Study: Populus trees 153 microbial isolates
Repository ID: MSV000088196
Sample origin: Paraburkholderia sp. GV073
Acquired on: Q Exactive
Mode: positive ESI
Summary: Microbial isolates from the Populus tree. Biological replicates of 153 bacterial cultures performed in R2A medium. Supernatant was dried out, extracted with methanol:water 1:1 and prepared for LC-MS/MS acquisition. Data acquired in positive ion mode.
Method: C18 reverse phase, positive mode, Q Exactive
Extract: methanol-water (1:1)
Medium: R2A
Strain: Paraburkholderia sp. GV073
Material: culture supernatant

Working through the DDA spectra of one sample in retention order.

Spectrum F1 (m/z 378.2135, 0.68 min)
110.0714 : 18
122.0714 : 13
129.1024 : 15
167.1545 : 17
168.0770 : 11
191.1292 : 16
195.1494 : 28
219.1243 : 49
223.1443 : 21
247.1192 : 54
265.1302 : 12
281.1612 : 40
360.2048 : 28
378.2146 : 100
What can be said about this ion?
Tentative composition C18H28N5O4+. Estimated probability 0.89.
Peak formulas, by exact mass: m/z 110.0714 C5H8N3+; m/z 122.0714 C6H8N3+; m/z 167.1545 C10H19N2+; m/z 168.0770 C7H10N3O2+; m/z 191.1292 C10H15N4+ loss of C8H13NO4; m/z 195.1494 C11H19N2O+ loss of C7H9N3O3; m/z 219.1243 C11H15N4O+ loss of C7H13NO3; m/z 223.1443 C12H19N2O2+ loss of C6H9N3O2; m/z 247.1192 C12H15N4O2+ loss of C6H13NO2; m/z 265.1302 C12H17N4O3+ loss of C6H11NO; m/z 281.1612 C13H21N4O3+ loss of C5H7NO; m/z 360.2048 C18H26N5O3+ loss of H2O; m/z 378.2146 C18H28N5O4+ precursor

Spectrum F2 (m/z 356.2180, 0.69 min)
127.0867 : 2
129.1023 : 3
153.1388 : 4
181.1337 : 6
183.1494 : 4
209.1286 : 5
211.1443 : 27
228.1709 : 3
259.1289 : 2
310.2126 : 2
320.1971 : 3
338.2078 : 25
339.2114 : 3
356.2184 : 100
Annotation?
The ion is C17H30N3O5+. Estimated probability 0.98.
Peak formulas, by exact mass: m/z 127.0867 C6H11N2O+; m/z 153.1388 C9H17N2+; m/z 181.1337 C10H17N2O+ loss of C7H13NO4; m/z 183.1494 C10H19N2O+ loss of C7H11NO4; m/z 209.1286 C11H17N2O2+ loss of C6H13NO3; m/z 211.1443 C11H19N2O2+ loss of C6H11NO3; m/z 228.1709 C11H22N3O2+ loss of C6H8O3; m/z 259.1289 C11H19N2O5+ loss of C6H11N; m/z 310.2126 C16H28N3O3+ loss of CH2O2; m/z 320.1971 C17H26N3O3+ loss of 2 H2O; m/z 338.2078 C17H28N3O4+ loss of H2O; m/z 356.2184 C17H30N3O5+ precursor

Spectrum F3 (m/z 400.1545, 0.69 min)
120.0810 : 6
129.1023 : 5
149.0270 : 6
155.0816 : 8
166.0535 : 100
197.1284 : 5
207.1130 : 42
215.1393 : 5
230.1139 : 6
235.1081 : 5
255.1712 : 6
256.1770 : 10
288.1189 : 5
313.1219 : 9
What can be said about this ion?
Ion C17H26N3O6S+, likely [M+H]+ of C17H25N3O6S; structure open. Class: Polypeptides. Estimated probability 0.98.
Peak formulas, by exact mass: m/z 120.0810 C8H10N+; m/z 149.0270 C5H9O3S+; m/z 155.0816 C7H11N2O2+; m/z 166.0535 C5H12NO3S+; m/z 197.1284 C10H17N2O2+; m/z 207.1130 C11H15N2O2+ loss of C6H11NO4S; m/z 215.1393 C10H19N2O3+ loss of C7H7NO3S; m/z 230.1139 C9H16N3O4+ loss of C8H10O2S; m/z 235.1081 C12H15N2O3+ loss of C5H11NO3S; m/z 255.1712 C13H23N2O3+ loss of C4H3NO3S; m/z 288.1189 C11H18N3O6+ loss of C6H8S; m/z 313.1219 C14H21N2O4S+ loss of C3H5NO2
Ranked candidates for C17H25N3O6S [M+H]+: CS(=O)CCC(NC(=O)C(Cc1ccccc1)NC(=O)C(N)CO)C(=O)O (in silico) (0.16); not listed (0.84)
